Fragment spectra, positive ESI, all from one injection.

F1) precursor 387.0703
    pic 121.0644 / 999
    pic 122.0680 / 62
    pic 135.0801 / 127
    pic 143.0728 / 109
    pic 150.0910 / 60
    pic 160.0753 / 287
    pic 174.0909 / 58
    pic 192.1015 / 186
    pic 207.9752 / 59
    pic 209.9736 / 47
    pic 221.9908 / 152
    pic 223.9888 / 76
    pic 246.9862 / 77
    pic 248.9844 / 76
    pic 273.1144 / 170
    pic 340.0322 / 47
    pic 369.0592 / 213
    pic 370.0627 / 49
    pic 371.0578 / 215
Likely formula C19H19BrN2O2 ([M+H]+, ion C19H20BrN2O2+). Confidence 0.98. Elutes at 428 s.
Assigned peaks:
- 369.0592 C19H18BrN2O+ loss of H2O
- 340.0322 C18H15BrNO+ loss of CH5NO
- 273.1144 C19H15NO+•
- 246.9862 C11H8BrN2+ loss of C8H12O2
- 221.9908 C10H9BrN+ loss of C9H11NO2
- 207.9752 C9H7BrN+ loss of C10H13NO2
- 192.1015 C11H14NO2+ loss of C8H6BrN
- 174.0909 C11H12NO+
- 160.0753 C10H10NO+
- 150.0910 C9H12NO+
- 143.0728 C10H9N+•
- 135.0801 C9H11O+
- 121.0644 C8H9O+

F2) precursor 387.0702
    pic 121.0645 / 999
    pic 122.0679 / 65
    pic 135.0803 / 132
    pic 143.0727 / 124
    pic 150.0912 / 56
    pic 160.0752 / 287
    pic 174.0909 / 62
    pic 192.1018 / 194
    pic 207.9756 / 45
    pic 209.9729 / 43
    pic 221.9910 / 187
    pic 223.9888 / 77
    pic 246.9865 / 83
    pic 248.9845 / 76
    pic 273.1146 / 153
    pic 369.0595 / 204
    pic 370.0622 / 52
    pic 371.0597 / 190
Likely formula C19H19BrN2O2 ([M+H]+, ion C19H20BrN2O2+). Confidence 0.98. Elutes at 429 s.
Assigned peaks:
- 369.0595 C19H18BrN2O+ loss of H2O
- 273.1146 C19H15NO+•
- 246.9865 C11H8BrN2+ loss of C8H12O2
- 221.9910 C10H9BrN+ loss of C9H11NO2
- 207.9756 C9H7BrN+ loss of C10H13NO2
- 192.1018 C11H14NO2+ loss of C8H6BrN
- 174.0909 C11H12NO+
- 160.0752 C10H10NO+
- 150.0912 C9H12NO+
- 143.0727 C10H9N+•
- 135.0803 C9H11O+
- 121.0645 C8H9O+

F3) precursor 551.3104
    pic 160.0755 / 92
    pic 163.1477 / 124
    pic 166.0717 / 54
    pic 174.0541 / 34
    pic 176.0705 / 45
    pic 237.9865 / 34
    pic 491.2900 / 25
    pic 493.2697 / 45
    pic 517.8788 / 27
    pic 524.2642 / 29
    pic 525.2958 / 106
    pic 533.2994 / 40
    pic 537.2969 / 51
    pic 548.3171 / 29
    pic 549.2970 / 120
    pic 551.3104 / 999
Best ion formula, uncertain: C32H43N2O6+. Confidence 0.51. Elutes at 433 s.
Assigned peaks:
- 551.3104 C32H43N2O6+ precursor
- 537.2969 C31H41N2O6+ loss of CH2
- 533.2994 C32H41N2O5+ loss of H2O
- 525.2958 C30H41N2O6+ loss of C2H2
- 493.2697 C29H37N2O5+ loss of C3H6O
- 491.2900 C30H39N2O4+ loss of C2H4O2
- 176.0705 C10H10NO2+
- 174.0541 C10H8NO2+
- 163.1477 C12H19+
- 160.0755 C10H10NO+

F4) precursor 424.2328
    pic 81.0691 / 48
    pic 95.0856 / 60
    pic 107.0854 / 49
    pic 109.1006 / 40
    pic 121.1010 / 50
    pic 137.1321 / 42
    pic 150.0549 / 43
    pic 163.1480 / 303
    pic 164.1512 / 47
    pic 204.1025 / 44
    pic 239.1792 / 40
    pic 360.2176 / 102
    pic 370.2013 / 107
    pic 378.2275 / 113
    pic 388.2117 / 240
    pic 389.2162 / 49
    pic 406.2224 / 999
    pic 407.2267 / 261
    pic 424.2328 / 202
Likely formula C22H33NO7 ([M+H]+, ion C22H34NO7+). Confidence 0.87. Elutes at 445 s.
Assigned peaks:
- 424.2328 C22H34NO7+ precursor
- 406.2224 C22H32NO6+ loss of H2O
- 388.2117 C22H30NO5+ loss of 2 H2O
- 378.2275 C21H32NO5+ loss of CH2O2
- 370.2013 C22H28NO4+ loss of 3 H2O
- 360.2176 C21H30NO4+ loss of CH2O2 + H2O
- 239.1792 C18H23+ loss of C4H11NO7
- 163.1480 C12H19+
- 150.0549 C8H8NO2+
- 137.1321 C10H17+
- 121.1010 C9H13+
- 109.1006 C8H13+
- 107.0854 C8H11+
- 95.0856 C7H11+
- 81.0691 C6H9+

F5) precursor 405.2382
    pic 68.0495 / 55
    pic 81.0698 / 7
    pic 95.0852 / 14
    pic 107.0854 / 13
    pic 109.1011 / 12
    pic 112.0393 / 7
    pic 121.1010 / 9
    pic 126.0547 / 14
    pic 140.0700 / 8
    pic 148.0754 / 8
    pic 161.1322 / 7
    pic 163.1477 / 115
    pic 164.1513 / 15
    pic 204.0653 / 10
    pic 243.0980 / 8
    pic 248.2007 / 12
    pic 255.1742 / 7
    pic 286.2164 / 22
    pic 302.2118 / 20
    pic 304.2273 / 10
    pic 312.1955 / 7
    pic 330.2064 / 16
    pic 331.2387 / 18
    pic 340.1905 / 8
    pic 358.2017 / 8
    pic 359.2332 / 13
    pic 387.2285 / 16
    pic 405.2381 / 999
Likely formula C22H32N2O5 ([M+H]+, ion C22H33N2O5+). Confidence 0.96. Elutes at 457 s.
Assigned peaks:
- 405.2381 C22H33N2O5+ precursor
- 387.2285 C22H31N2O4+ loss of H2O
- 359.2332 C21H31N2O3+ loss of CH2O2
- 358.2017 C21H28NO4+ loss of CH5NO
- 340.1905 C21H26NO3+ loss of CH7NO2
- 331.2387 C20H31N2O2+ loss of C2H2O3
- 330.2064 C20H28NO3+ loss of C2H5NO2
- 312.1955 C20H26NO2+ loss of C2H7NO3
- 304.2273 C19H30NO2+ loss of C3H3NO3
- 302.2118 C19H28NO2+ loss of C3H5NO3
- 286.2164 C19H28NO+ loss of C3H5NO4
- 255.1742 C18H23O+ loss of C4H10N2O4
- 248.2007 C16H26NO+ loss of C6H7NO4
- 243.0980 C10H15N2O5+ loss of C12H18
- 204.0653 C11H10NO3+
- 163.1477 C12H19+
- 161.1322 C12H17+
- 148.0754 C9H10NO+
- 140.0700 C7H10NO2+
- 126.0547 C6H8NO2+
- 121.1010 C9H13+
- 112.0393 C5H6NO2+
- 109.1011 C8H13+
- 107.0854 C8H11+
- 95.0852 C7H11+
- 81.0698 C6H9+
- 68.0495 C4H6N+

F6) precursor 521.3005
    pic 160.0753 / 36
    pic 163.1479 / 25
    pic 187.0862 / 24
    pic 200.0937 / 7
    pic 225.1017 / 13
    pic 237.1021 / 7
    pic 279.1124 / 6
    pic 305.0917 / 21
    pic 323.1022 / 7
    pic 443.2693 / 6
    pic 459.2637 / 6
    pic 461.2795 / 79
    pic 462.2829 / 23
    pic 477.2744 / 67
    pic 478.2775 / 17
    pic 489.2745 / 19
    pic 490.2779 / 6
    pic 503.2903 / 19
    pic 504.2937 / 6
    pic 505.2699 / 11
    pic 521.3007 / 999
Formula C31H40N2O5 ([M+H]+), rings plus double bonds: 13. No structure assigned. Elutes at 460 s.
Assigned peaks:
- 521.3007 C31H41N2O5+ precursor
- 505.2699 C30H37N2O5+ loss of CH4
- 503.2903 C31H39N2O4+ loss of H2O
- 489.2745 C30H37N2O4+ loss of CH4O
- 477.2744 C29H37N2O4+ loss of C2H4O
- 461.2795 C29H37N2O3+ loss of C2H4O2
- 459.2637 C29H35N2O3+ loss of C2H6O2
- 443.2693 C29H35N2O2+ loss of C2H6O3
- 323.1022 C18H15N2O4+ loss of C13H26O
- 305.0917 C18H13N2O3+
- 279.1124 C17H15N2O2+
- 237.1021 C15H13N2O+
- 225.1017 C14H13N2O+
- 187.0862 C11H11N2O+
- 163.1479 C12H19+
- 160.0753 C10H10NO+

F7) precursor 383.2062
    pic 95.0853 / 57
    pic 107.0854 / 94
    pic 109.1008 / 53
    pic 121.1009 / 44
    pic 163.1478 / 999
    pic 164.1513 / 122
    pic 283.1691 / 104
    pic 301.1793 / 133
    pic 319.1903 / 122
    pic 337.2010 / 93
Likely formula C20H30O7 ([M+H]+, ion C20H31O7+). Confidence 0.82. Elutes at 463 s.
Assigned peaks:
- 337.2010 C19H29O5+ loss of CH2O2
- 319.1903 C19H27O4+ loss of CH2O2 + H2O
- 301.1793 C19H25O3+ loss of CH6O4
- 283.1691 C19H23O2+ loss of CH8O5
- 163.1478 C12H19+
- 121.1009 C9H13+
- 109.1008 C8H13+
- 107.0854 C8H11+
- 95.0853 C7H11+

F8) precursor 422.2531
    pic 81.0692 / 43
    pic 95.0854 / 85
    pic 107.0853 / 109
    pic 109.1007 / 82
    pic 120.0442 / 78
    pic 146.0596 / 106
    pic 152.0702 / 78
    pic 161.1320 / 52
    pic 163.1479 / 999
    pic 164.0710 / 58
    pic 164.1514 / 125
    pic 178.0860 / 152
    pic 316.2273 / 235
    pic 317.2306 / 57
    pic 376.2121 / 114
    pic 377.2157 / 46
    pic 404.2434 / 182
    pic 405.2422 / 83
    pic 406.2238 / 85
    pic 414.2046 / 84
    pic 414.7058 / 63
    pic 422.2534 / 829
Best ion formula, uncertain: C23H36NO6+. Confidence 0.87. Elutes at 466 s.
Assigned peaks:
- 422.2534 C23H36NO6+ precursor
- 404.2434 C23H34NO5+ loss of H2O
- 376.2121 C21H30NO5+ loss of C2H6O
- 316.2273 C20H30NO2+ loss of C3H6O4
- 178.0860 C10H12NO2+
- 164.0710 C9H10NO2+
- 163.1479 C12H19+
- 161.1320 C12H17+
- 152.0702 C8H10NO2+
- 146.0596 C9H8NO+
- 120.0442 C7H6NO+
- 109.1007 C8H13+
- 107.0853 C8H11+
- 95.0854 C7H11+
- 81.0692 C6H9+

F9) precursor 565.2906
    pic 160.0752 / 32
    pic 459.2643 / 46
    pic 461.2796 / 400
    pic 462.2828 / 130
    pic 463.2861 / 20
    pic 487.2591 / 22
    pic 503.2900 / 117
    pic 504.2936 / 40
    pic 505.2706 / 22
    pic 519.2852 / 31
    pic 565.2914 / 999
No confident match or formula. Elutes at 468 s.

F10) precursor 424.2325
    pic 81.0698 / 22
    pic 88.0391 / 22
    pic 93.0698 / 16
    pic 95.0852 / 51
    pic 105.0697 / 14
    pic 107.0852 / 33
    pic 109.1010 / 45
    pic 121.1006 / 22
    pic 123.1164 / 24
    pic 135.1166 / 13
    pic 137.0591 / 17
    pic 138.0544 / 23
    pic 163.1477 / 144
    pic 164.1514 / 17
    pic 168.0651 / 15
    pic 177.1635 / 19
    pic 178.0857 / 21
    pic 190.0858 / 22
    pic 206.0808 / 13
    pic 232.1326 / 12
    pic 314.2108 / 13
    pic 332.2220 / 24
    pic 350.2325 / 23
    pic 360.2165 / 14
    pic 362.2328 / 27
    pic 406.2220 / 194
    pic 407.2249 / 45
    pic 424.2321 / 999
Best ion formula, uncertain: C22H34NO7+. Confidence 0.78. Elutes at 473 s.
Assigned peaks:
- 424.2321 C22H34NO7+ precursor
- 406.2220 C22H32NO6+ loss of H2O
- 362.2328 C21H32NO4+ loss of CH2O3
- 360.2165 C21H30NO4+ loss of CH2O2 + H2O
- 350.2325 C20H32NO4+ loss of C2H2O3
- 332.2220 C20H30NO3+ loss of C2H4O4
- 314.2108 C20H28NO2+ loss of C2H6O5
- 232.1326 C14H18NO2+ loss of C8H16O5
- 206.0808 C11H12NO3+
- 190.0858 C11H12NO2+
- 178.0857 C10H12NO2+
- 177.1635 C13H21+
- 168.0651 C8H10NO3+
- 163.1477 C12H19+
- 138.0544 C7H8NO2+
- 137.0591 C8H9O2+
- 135.1166 C10H15+
- 123.1164 C9H15+
- 121.1006 C9H13+
- 109.1010 C8H13+
- 107.0852 C8H11+
- 105.0697 C8H9+
- 95.0852 C7H11+
- 93.0698 C7H9+
- 88.0391 C3H6NO2+
- 81.0698 C6H9+

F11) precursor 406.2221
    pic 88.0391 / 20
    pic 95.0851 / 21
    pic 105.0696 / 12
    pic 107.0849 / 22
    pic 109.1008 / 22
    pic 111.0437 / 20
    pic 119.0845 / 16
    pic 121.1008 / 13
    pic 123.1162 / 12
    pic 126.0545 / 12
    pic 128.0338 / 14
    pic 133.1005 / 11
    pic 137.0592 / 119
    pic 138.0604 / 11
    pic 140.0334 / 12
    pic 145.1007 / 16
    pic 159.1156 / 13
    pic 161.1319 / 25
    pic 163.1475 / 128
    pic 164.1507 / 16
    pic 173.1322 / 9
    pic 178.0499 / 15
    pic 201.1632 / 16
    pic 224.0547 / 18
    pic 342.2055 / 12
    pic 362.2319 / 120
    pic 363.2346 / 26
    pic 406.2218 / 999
Best ion formula, uncertain: C22H32NO6+. Confidence 0.78. Elutes at 474 s.
Assigned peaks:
- 406.2218 C22H32NO6+ precursor
- 362.2319 C21H32NO4+ loss of CO2
- 342.2055 C21H28NO3+ loss of CH2O2 + H2O
- 224.0547 C10H10NO5+ loss of C12H22O
- 201.1632 C15H21+
- 178.0499 C9H8NO3+
- 173.1322 C13H17+
- 163.1475 C12H19+
- 161.1319 C12H17+
- 159.1156 C12H15+
- 145.1007 C11H13+
- 140.0334 C6H6NO3+
- 137.0592 C8H9O2+
- 133.1005 C10H13+
- 128.0338 C5H6NO3+
- 126.0545 C6H8NO2+
- 123.1162 C9H15+
- 121.1008 C9H13+
- 119.0845 C9H11+
- 111.0437 C6H7O2+
- 109.1008 C8H13+
- 107.0849 C8H11+
- 105.0696 C8H9+
- 95.0851 C7H11+
- 88.0391 C3H6NO2+

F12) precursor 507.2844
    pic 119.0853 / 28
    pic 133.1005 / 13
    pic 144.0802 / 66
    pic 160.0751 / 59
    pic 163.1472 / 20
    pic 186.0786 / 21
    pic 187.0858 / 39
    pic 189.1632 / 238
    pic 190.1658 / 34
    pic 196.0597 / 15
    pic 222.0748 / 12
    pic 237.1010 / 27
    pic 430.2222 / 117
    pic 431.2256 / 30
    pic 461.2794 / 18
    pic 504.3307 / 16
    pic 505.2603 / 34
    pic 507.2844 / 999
Ion C30H39N2O5+; neutral C30H38N2O5, RDBE 13; structure open. Elutes at 474 s.
Assigned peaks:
- 507.2844 C30H39N2O5+ precursor
- 461.2794 C29H37N2O3+ loss of CH2O2
- 430.2222 C27H30N2O3+•
- 237.1010 C15H13N2O+
- 222.0748 C11H12NO4+
- 196.0597 C9H10NO4+
- 189.1632 C14H21+
- 187.0858 C11H11N2O+
- 163.1472 C12H19+
- 160.0751 C10H10NO+
- 144.0802 C10H10N+
- 133.1005 C10H13+
- 119.0853 C9H11+

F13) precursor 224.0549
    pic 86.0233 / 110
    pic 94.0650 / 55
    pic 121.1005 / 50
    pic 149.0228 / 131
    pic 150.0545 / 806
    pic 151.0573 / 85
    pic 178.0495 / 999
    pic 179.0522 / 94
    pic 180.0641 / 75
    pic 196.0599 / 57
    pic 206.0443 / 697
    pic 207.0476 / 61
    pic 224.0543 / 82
Composition C10H10NO5+; not identified further. Confidence 1.00. Elutes at 474 s.
Assigned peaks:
- 224.0543 C10H10NO5+ precursor
- 206.0443 C10H8NO4+ loss of H2O
- 196.0599 C9H10NO4+ loss of CO
- 180.0641 C9H10NO3+ loss of CO2
- 178.0495 C9H8NO3+ loss of CH2O2
- 150.0545 C8H8NO2+ loss of C2H2O3
- 149.0228 C8H5O3+ loss of C2H5NO2
- 94.0650 C6H8N+ loss of C4H2O5
- 86.0233 C3H4NO2+ loss of C7H6O3

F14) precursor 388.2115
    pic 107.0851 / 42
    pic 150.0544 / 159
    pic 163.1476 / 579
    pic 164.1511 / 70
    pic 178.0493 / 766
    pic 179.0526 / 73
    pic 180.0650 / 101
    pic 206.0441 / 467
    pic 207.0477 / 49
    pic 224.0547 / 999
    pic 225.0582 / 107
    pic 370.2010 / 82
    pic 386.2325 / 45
Composition C22H30NO5+; not identified further. Confidence 0.96. Elutes at 475 s.
Assigned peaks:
- 370.2010 C22H28NO4+ loss of H2O
- 224.0547 C10H10NO5+ loss of C12H20
- 206.0441 C10H8NO4+ loss of C12H22O
- 180.0650 C9H10NO3+
- 178.0493 C9H8NO3+
- 163.1476 C12H19+
- 150.0544 C8H8NO2+
- 107.0851 C8H11+

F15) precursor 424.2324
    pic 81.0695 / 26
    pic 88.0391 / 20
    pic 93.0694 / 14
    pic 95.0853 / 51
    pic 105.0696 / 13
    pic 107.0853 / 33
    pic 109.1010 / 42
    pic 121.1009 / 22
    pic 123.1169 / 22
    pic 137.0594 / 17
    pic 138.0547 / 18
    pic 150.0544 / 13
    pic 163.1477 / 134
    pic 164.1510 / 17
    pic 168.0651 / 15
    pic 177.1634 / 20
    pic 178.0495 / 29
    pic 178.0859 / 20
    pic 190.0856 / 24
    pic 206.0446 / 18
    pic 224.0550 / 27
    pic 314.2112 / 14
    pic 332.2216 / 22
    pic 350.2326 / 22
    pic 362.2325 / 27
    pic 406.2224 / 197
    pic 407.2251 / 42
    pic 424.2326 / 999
Best ion formula, uncertain: C22H34NO7+. Confidence 0.78. Elutes at 475 s.
Assigned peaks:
- 424.2326 C22H34NO7+ precursor
- 406.2224 C22H32NO6+ loss of H2O
- 362.2325 C21H32NO4+ loss of CH2O3
- 350.2326 C20H32NO4+ loss of C2H2O3
- 332.2216 C20H30NO3+ loss of C2H4O4
- 314.2112 C20H28NO2+ loss of C2H6O5
- 224.0550 C10H10NO5+
- 206.0446 C10H8NO4+
- 190.0856 C11H12NO2+
- 178.0859 C10H12NO2+
- 178.0495 C9H8NO3+
- 177.1634 C13H21+
- 168.0651 C8H10NO3+
- 163.1477 C12H19+
- 150.0544 C8H8NO2+
- 138.0547 C7H8NO2+
- 137.0594 C8H9O2+
- 123.1169 C9H15+
- 121.1009 C9H13+
- 109.1010 C8H13+
- 107.0853 C8H11+
- 105.0696 C8H9+
- 95.0853 C7H11+
- 93.0694 C7H9+
- 88.0391 C3H6NO2+
- 81.0695 C6H9+

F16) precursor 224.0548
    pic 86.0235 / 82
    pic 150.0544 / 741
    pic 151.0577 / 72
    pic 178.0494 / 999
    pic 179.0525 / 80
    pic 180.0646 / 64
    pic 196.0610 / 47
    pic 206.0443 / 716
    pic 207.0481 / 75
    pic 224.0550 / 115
Composition C10H10NO5+; not identified further. Confidence 1.00. Elutes at 475 s.
Assigned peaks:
- 224.0550 C10H10NO5+ precursor
- 206.0443 C10H8NO4+ loss of H2O
- 180.0646 C9H10NO3+ loss of CO2
- 178.0494 C9H8NO3+ loss of CH2O2
- 150.0544 C8H8NO2+ loss of C2H2O3
- 86.0235 C3H4NO2+ loss of C7H6O3

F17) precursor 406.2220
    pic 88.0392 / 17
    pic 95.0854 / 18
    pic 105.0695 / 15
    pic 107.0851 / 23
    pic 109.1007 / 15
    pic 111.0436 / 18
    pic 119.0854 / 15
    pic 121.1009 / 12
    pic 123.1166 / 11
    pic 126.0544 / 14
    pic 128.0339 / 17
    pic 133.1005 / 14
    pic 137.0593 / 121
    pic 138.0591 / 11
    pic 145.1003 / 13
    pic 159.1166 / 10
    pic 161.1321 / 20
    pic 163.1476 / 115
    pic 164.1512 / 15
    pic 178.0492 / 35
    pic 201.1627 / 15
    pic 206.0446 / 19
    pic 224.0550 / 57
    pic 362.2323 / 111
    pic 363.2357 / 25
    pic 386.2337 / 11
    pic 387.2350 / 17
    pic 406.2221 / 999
Best ion formula, uncertain: C22H32NO6+. Confidence 0.78. Elutes at 476 s.
Assigned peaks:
- 406.2221 C22H32NO6+ precursor
- 362.2323 C21H32NO4+ loss of CO2
- 224.0550 C10H10NO5+ loss of C12H22O
- 206.0446 C10H8NO4+
- 201.1627 C15H21+
- 178.0492 C9H8NO3+
- 163.1476 C12H19+
- 161.1321 C12H17+
- 159.1166 C12H15+
- 145.1003 C11H13+
- 137.0593 C8H9O2+
- 133.1005 C10H13+
- 128.0339 C5H6NO3+
- 126.0544 C6H8NO2+
- 123.1166 C9H15+
- 121.1009 C9H13+
- 119.0854 C9H11+
- 111.0436 C6H7O2+
- 109.1007 C8H13+
- 107.0851 C8H11+
- 105.0695 C8H9+
- 95.0854 C7H11+
- 88.0392 C3H6NO2+

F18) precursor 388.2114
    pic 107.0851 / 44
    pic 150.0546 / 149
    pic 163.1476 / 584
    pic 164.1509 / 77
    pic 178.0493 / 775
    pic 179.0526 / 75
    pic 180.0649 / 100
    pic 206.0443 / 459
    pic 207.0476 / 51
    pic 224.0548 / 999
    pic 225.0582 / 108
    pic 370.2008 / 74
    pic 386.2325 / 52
Composition C22H30NO5+; not identified further. Confidence 0.96. Elutes at 476 s.
Assigned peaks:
- 370.2008 C22H28NO4+ loss of H2O
- 224.0548 C10H10NO5+ loss of C12H20
- 206.0443 C10H8NO4+ loss of C12H22O
- 180.0649 C9H10NO3+
- 178.0493 C9H8NO3+
- 163.1476 C12H19+
- 150.0546 C8H8NO2+
- 107.0851 C8H11+

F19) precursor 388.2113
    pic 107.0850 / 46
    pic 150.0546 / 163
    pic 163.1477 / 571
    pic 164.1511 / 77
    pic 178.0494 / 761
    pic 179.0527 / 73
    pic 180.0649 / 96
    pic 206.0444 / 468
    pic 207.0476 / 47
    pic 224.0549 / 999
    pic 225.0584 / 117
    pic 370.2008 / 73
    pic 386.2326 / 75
Composition C22H30NO5+; not identified further. Confidence 0.96. Elutes at 477 s.
Assigned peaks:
- 370.2008 C22H28NO4+ loss of H2O
- 224.0549 C10H10NO5+ loss of C12H20
- 206.0444 C10H8NO4+ loss of C12H22O
- 180.0649 C9H10NO3+
- 178.0494 C9H8NO3+
- 163.1477 C12H19+
- 150.0546 C8H8NO2+
- 107.0850 C8H11+

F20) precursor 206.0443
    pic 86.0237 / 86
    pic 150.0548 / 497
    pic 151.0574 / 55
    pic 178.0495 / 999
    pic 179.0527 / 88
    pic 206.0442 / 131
Composition C10H8NO4+; not identified further. Class: Quinolines and derivatives. Confidence 1.00. Elutes at 478 s.
Assigned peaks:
- 206.0442 C10H8NO4+ precursor
- 178.0495 C9H8NO3+ loss of CO
- 150.0548 C8H8NO2+ loss of C2O2
- 86.0237 C3H4NO2+ loss of C7H4O2

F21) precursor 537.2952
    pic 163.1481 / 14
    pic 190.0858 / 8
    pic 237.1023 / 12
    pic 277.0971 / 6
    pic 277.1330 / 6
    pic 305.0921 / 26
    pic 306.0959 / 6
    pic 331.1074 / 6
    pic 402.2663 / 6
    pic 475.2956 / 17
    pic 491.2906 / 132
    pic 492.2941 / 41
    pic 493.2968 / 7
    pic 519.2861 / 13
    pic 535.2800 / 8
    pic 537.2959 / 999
Best ion formula, uncertain: C31H41N2O6+. Confidence 0.51. Elutes at 479 s.
Assigned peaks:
- 537.2959 C31H41N2O6+ precursor
- 519.2861 C31H39N2O5+ loss of H2O
- 491.2906 C30H39N2O4+ loss of CH2O2
- 475.2956 C30H39N2O3+ loss of CH2O3
- 305.0921 C18H13N2O3+
- 277.1330 C18H17N2O+
- 277.0971 C17H13N2O2+
- 237.1023 C15H13N2O+
- 190.0858 C11H12NO2+
- 163.1481 C12H19+

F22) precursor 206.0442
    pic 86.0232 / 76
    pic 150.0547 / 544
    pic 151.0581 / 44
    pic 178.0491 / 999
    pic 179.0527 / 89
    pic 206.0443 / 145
Composition C10H8NO4+; not identified further. Confidence 1.00. Elutes at 479 s.
Assigned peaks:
- 206.0443 C10H8NO4+ precursor
- 178.0491 C9H8NO3+ loss of CO
- 150.0547 C8H8NO2+ loss of C2O2
- 86.0232 C3H4NO2+ loss of C7H4O2

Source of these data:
Organism or sample type: Dendrilla (sponge)
Study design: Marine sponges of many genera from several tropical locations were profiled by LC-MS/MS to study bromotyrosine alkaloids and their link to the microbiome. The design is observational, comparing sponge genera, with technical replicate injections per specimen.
Material: frozen sponge tissue
Extract: dichloromethane-methanol (1:1)
Setting: Solomon Islands
Method: C18 reversed phase, positive ESI, Bruker ImpactII Qq-TOF
Title: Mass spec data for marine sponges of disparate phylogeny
